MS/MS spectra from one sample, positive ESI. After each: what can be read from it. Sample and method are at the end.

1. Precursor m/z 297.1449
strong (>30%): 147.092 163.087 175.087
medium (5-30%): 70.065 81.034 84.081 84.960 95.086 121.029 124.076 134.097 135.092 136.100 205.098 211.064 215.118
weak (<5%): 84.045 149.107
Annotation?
Ion C14H21N2O5+, likely [M+H]+ of C14H20N2O5; structure open. (p = 0.95). Energy setting: 40.
Annotated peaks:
  215.118: C13H15N2O+ (CH6O4 lost)
  205.098: C11H13N2O2+ (C3H8O3 lost)
  175.087: C10H11N2O+ (C4H10O4 lost)
  163.087: C9H11N2O+ (C5H10O4 lost)
  149.107: C9H13N2+ (C5H8O5 lost)
  147.092: C9H11N2+ (C5H10O5 lost)
  136.100: C8H12N2+•
  135.092: C8H11N2+ (C6H10O5 lost)
  134.097: C9H12N+ (C5H9NO5 lost)
  124.076: C7H10NO+ (C7H11NO4 lost)
  121.029: C7H5O2+ (C7H16N2O3 lost)
  95.086: C7H11+
  84.081: C5H10N+
  84.045: C4H6NO+
  81.034: C5H5O+
  70.065: C4H8N+

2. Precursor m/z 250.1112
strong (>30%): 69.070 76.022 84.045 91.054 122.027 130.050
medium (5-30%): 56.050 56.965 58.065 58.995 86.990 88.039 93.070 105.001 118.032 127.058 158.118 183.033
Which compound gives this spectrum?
Ion C10H20NO4S+, likely [M+H]+ of C10H19NO4S; structure open. Class: Carboxylic acids and derivatives. (p = 0.99). Energy setting: 40.
Annotated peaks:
  158.118: C8H16NO2+ (C2H4O2S lost)
  130.050: C5H8NO3+ (C5H12OS lost)
  127.058: C7H11S+ (C3H9NO4 lost)
  122.027: C3H8NO2S+ (C7H12O2 lost)
  118.032: C4H8NOS+ (C6H12O3 lost)
  105.001: C3H5O2S+ (C7H15NO2 lost)
  93.070: C7H9+ (C3H11NO4S lost)
  91.054: C7H7+ (C3H13NO4S lost)
  88.039: C3H6NO2+ (C7H14O2S lost)
  86.990: C3H3OS+ (C7H17NO3 lost)
  84.045: C4H6NO+ (C6H14O3S lost)
  76.022: C2H6NS+ (C8H14O4 lost)
  69.070: C5H9+ (C5H11NO4S lost)
  58.995: C2H3S+ (C8H17NO4 lost)
  58.065: C3H8N+ (C7H12O4S lost)
  56.050: C3H6N+ (C7H14O4S lost)

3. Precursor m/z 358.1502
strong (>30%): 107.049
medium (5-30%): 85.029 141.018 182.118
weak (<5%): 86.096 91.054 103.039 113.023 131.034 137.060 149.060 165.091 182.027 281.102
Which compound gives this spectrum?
Ion C16H24NO8+, likely [M+NH4]+ of C16H20O8; structure open. Class: Organooxygen compounds. (p = 0.98). Energy setting: 30.
Annotated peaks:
  182.118: C10H16NO2+ (C6H8O6 lost)
  165.091: C10H13O2+ (C6H11NO6 lost)
  141.018: C6H5O4+
  107.049: C7H7O+
  91.054: C7H7+
  85.029: C4H5O2+
Ranked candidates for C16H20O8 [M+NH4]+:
  0.15 CC(=O)CCc1ccc(OC2OC(C(=O)O)C(O)C(O)C2O)cc1 (in silico)
  0.85 other

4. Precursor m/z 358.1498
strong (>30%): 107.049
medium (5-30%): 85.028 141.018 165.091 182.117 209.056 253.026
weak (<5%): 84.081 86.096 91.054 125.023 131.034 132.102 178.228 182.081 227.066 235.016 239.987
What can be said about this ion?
Ion C16H24NO8+, likely [M+NH4]+ of C16H20O8; structure open. Class: Organooxygen compounds. (p = 0.93). Energy setting: 30.
Annotated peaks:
  182.117: C10H16NO2+ (C6H8O6 lost)
  165.091: C10H13O2+ (C6H11NO6 lost)
  141.018: C6H5O4+
  107.049: C7H7O+
  85.028: C4H5O2+
Ranked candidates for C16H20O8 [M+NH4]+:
  0.15 CC(=O)CCc1ccc(OC2OC(C(=O)O)C(O)C(O)C2O)cc1 (in silico)
  0.85 other

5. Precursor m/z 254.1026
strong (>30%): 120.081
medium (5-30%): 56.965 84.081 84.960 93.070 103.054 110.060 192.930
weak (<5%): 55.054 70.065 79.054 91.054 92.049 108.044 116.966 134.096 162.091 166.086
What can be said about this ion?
Ion C12H16NO5+, likely [M+H]+ of C12H15NO5; structure open. Class: Carboxylic acids and derivatives. (p = 0.93). Energy setting: 50.
Annotated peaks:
  166.086: C9H12NO2+ (C3H4O3 lost)
  162.091: C10H12NO+ (C2H4O4 lost)
  120.081: C8H10N+ (C4H6O5 lost)
  110.060: C6H8NO+ (C6H8O4 lost)
  103.054: C8H7+ (C4H9NO5 lost)
  93.070: C7H9+ (C5H7NO5 lost)
  84.081: C5H10N+ (C7H6O5 lost)
Ranked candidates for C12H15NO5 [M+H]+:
  0.12 O=C(NC(Cc1ccccc1)C(=O)O)C(O)CO (in silico)
  0.88 other

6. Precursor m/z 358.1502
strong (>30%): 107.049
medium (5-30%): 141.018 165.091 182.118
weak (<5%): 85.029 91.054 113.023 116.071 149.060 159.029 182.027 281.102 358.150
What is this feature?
Ion C16H24NO8+, likely [M+NH4]+ of C16H20O8; structure open. Class: Organooxygen compounds. (p = 0.98). Energy setting: 25.
Annotated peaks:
  358.150: C16H24NO8+ precursor
  182.118: C10H16NO2+ (C6H8O6 lost)
  165.091: C10H13O2+ (C6H11NO6 lost)
  141.018: C6H5O4+
  107.049: C7H7O+
Ranked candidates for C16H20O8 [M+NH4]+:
  0.15 CC(=O)CCc1ccc(OC2OC(C(=O)O)C(O)C(O)C2O)cc1 (in silico)
  0.85 other

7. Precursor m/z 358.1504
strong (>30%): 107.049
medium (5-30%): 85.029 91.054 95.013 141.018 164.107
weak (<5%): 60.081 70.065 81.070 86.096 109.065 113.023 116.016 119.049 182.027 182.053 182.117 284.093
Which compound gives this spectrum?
The ion is C16H24NO8+. (p = 0.99). Energy setting: 50.
Annotated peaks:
  164.107: C10H14NO+ (C6H10O7 lost)
  141.018: C6H5O4+
  119.049: C8H7O+
  107.049: C7H7O+
  95.013: C5H3O2+
  91.054: C7H7+
  85.029: C4H5O2+
  81.070: C6H9+
  70.065: C4H8N+

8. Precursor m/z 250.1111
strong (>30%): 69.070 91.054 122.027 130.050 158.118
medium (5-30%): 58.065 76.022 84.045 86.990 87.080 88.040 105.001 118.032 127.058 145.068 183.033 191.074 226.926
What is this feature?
Ion C10H20NO4S+, likely [M+H]+ of C10H19NO4S; structure open. Class: Carboxylic acids and derivatives. (p = 0.99). Energy setting: 30.
Annotated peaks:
  191.074: C8H15O3S+ (C2H5NO lost)
  158.118: C8H16NO2+ (C2H4O2S lost)
  145.068: C7H13OS+ (C3H7NO3 lost)
  130.050: C5H8NO3+ (C5H12OS lost)
  127.058: C7H11S+ (C3H9NO4 lost)
  122.027: C3H8NO2S+ (C7H12O2 lost)
  118.032: C4H8NOS+ (C6H12O3 lost)
  105.001: C3H5O2S+ (C7H15NO2 lost)
  91.054: C7H7+ (C3H13NO4S lost)
  88.040: C3H6NO2+ (C7H14O2S lost)
  87.080: C5H11O+ (C5H9NO3S lost)
  86.990: C3H3OS+ (C7H17NO3 lost)
  84.045: C4H6NO+ (C6H14O3S lost)
  76.022: C2H6NS+ (C8H14O4 lost)
  69.070: C5H9+ (C5H11NO4S lost)
  58.065: C3H8N+ (C7H12O4S lost)

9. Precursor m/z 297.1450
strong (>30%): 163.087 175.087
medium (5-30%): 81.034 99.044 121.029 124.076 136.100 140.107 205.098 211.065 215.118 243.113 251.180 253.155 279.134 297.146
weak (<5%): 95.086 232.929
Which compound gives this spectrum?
The ion is C14H21N2O5+. (p = 0.99). Energy setting: 30.
Annotated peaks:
  297.146: C14H21N2O5+ precursor
  279.134: C14H19N2O4+ (H2O lost)
  253.155: C13H21N2O3+ (CO2 lost)
  243.113: C14H15N2O2+ (3 H2O lost)
  215.118: C13H15N2O+ (CH6O4 lost)
  205.098: C11H13N2O2+ (C3H8O3 lost)
  175.087: C10H11N2O+ (C4H10O4 lost)
  163.087: C9H11N2O+ (C5H10O4 lost)
  140.107: C8H14NO+ (C6H7NO4 lost)
  124.076: C7H10NO+ (C7H11NO4 lost)
  121.029: C7H5O2+ (C7H16N2O3 lost)
  99.044: C5H7O2+ (C9H14N2O3 lost)
  95.086: C7H11+
  81.034: C5H5O+

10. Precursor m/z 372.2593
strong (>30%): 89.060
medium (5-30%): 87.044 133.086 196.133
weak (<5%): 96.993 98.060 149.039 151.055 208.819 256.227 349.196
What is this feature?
Ion C16H38NO8+, likely [M+NH4]+ of C16H34O8; structure open. Class: Organooxygen compounds. (p = 0.93). Energy setting: 50.
Annotated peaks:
  196.133: C11H18NO2+ (C5H20O6 lost)
  133.086: C6H13O3+
  89.060: C4H9O2+
  87.044: C4H7O2+
Ranked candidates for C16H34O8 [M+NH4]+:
  0.30 CCOCCOCCOCCOCCOCCOCCOCCO
  0.70 other

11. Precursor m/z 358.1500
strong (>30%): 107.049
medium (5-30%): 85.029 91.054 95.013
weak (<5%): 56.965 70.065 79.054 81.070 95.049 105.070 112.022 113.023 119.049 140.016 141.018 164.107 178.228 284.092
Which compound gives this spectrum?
The ion is C16H24NO8+. (p = 0.99). Energy setting: 60.
Annotated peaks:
  164.107: C10H14NO+ (C6H10O7 lost)
  107.049: C7H7O+
  95.013: C5H3O2+
  91.054: C7H7+
  85.029: C4H5O2+
  81.070: C6H9+
  70.065: C4H8N+

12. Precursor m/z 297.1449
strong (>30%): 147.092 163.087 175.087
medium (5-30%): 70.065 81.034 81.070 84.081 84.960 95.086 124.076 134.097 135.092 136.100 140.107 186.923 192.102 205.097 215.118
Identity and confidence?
Ion C14H21N2O5+, likely [M+H]+ of C14H20N2O5; structure open. (p = 0.93). Energy setting: 40.
Annotated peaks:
  215.118: C13H15N2O+ (CH6O4 lost)
  205.097: C11H13N2O2+ (C3H8O3 lost)
  192.102: C11H14NO2+ (C3H7NO3 lost)
  175.087: C10H11N2O+ (C4H10O4 lost)
  163.087: C9H11N2O+ (C5H10O4 lost)
  147.092: C9H11N2+ (C5H10O5 lost)
  140.107: C8H14NO+ (C6H7NO4 lost)
  135.092: C8H11N2+ (C6H10O5 lost)
  134.097: C9H12N+ (C5H9NO5 lost)
  124.076: C7H10NO+ (C7H11NO4 lost)
  95.086: C7H11+
  84.081: C5H10N+
  81.070: C6H9+
  81.034: C5H5O+
  70.065: C4H8N+

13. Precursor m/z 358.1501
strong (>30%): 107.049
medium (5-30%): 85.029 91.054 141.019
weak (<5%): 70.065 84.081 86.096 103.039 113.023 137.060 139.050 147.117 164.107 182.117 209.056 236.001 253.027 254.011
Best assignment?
Ion C16H24NO8+, likely [M+NH4]+ of C16H20O8; structure open. Class: Organooxygen compounds. (p = 0.92). Energy setting: 40.
Annotated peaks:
  182.117: C10H16NO2+ (C6H8O6 lost)
  141.019: C6H5O4+
  107.049: C7H7O+
  91.054: C7H7+
  85.029: C4H5O2+
Ranked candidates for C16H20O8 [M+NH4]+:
  0.15 CC(=O)CCc1ccc(OC2OC(C(=O)O)C(O)C(O)C2O)cc1 (in silico)
  0.85 other

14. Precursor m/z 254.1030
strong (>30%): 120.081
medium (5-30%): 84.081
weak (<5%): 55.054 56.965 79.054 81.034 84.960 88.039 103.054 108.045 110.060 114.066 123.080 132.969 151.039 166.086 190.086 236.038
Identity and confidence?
Ion C12H16NO5+, likely [M+H]+ of C12H15NO5; structure open. Class: Carboxylic acids and derivatives. (p = 0.91). Energy setting: 40.
Annotated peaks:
  120.081: C8H10N+ (C4H6O5 lost)
  110.060: C6H8NO+ (C6H8O4 lost)
  84.081: C5H10N+ (C7H6O5 lost)
Ranked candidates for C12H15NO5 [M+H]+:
  0.11 O=C(NC(Cc1ccccc1)C(=O)O)C(O)CO (in silico)
  0.89 other

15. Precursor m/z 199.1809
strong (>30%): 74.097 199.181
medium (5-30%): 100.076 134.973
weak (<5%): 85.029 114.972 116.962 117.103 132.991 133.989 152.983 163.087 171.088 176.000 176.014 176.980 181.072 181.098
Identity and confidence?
Ion C11H23N2O+, likely [M+H]+ of C11H22N2O; structure open. Class: Organic carbonic acids and derivatives. (p = 0.91). Energy setting: 15.
Annotated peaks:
  199.181: C11H23N2O+ precursor
  100.076: C5H10NO+ (C6H13N lost)
  74.097: C4H12N+ (C7H11NO lost)
Ranked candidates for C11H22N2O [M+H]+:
  0.42 3-cyclohexyl-1,1-diethylurea, CCN(CC)C(=O)NC1CCCCC1
  0.06 3-(cyclopentylmethyl)-1,1-diethylurea, CCN(CC)C(=O)NCC1CCCC1
  0.52 other

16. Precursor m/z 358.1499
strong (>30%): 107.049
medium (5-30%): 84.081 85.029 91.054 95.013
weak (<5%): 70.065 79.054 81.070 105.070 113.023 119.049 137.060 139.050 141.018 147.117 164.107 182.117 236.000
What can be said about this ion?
The ion is C16H24NO8+. (p = 0.99). Energy setting: 50.
Annotated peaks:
  141.018: C6H5O4+
  107.049: C7H7O+
  95.013: C5H3O2+
  91.054: C7H7+
  85.029: C4H5O2+
  84.081: C5H10N+

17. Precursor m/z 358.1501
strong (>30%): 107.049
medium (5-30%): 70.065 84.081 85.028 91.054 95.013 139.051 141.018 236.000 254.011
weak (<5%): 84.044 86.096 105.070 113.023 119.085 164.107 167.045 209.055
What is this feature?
The ion is C16H24NO8+. (p = 0.99). Energy setting: 50.
Annotated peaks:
  164.107: C10H14NO+ (C6H10O7 lost)
  141.018: C6H5O4+
  107.049: C7H7O+
  95.013: C5H3O2+
  91.054: C7H7+
  86.096: C5H12N+
  85.028: C4H5O2+
  84.081: C5H10N+
  84.044: C4H6NO+
  70.065: C4H8N+

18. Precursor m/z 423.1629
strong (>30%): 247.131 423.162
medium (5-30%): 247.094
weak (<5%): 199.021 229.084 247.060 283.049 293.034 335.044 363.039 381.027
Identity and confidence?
Ion C19H28NaO9+, likely [M+Na]+ of C19H28O9; structure open. (p = 0.94). Energy setting: 20.
Annotated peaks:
  423.162: C19H28NaO9+ precursor
  247.131: C13H20NaO3+ (C6H8O6 lost)
  247.094: C12H16NaO4+ (C7H12O5 lost)

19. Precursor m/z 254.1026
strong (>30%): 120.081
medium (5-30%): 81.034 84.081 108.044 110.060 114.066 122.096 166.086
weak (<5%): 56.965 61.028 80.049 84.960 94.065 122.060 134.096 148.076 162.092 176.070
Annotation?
Ion C12H16NO5+, likely [M+H]+ of C12H15NO5; structure open. Class: Carboxylic acids and derivatives. (p = 0.90). Energy setting: 40.
Annotated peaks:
  176.070: C10H10NO2+ (C2H6O3 lost)
  166.086: C9H12NO2+ (C3H4O3 lost)
  162.092: C10H12NO+ (C2H4O4 lost)
  148.076: C9H10NO+ (C3H6O4 lost)
  122.096: C8H12N+ (C4H4O5 lost)
  122.060: C7H8NO+ (C5H8O4 lost)
  120.081: C8H10N+ (C4H6O5 lost)
  110.060: C6H8NO+ (C6H8O4 lost)
  108.044: C6H6NO+ (C6H10O4 lost)
  94.065: C6H8N+ (C6H8O5 lost)
  84.081: C5H10N+ (C7H6O5 lost)
  81.034: C5H5O+ (C7H11NO4 lost)
Ranked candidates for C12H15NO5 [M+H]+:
  0.11 O=C(NC(Cc1ccccc1)C(=O)O)C(O)CO (in silico)
  0.89 other

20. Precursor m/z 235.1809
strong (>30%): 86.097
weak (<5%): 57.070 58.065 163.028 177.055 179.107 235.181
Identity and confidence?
Ion C14H23N2O+, likely [M+H]+ of C14H22N2O; structure open. (p = 0.99). Energy setting: 30.
Annotated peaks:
  235.181: C14H23N2O+ precursor
  86.097: C5H12N+ (C9H11NO lost)

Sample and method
Source given for the study: Homo sapiens
Project: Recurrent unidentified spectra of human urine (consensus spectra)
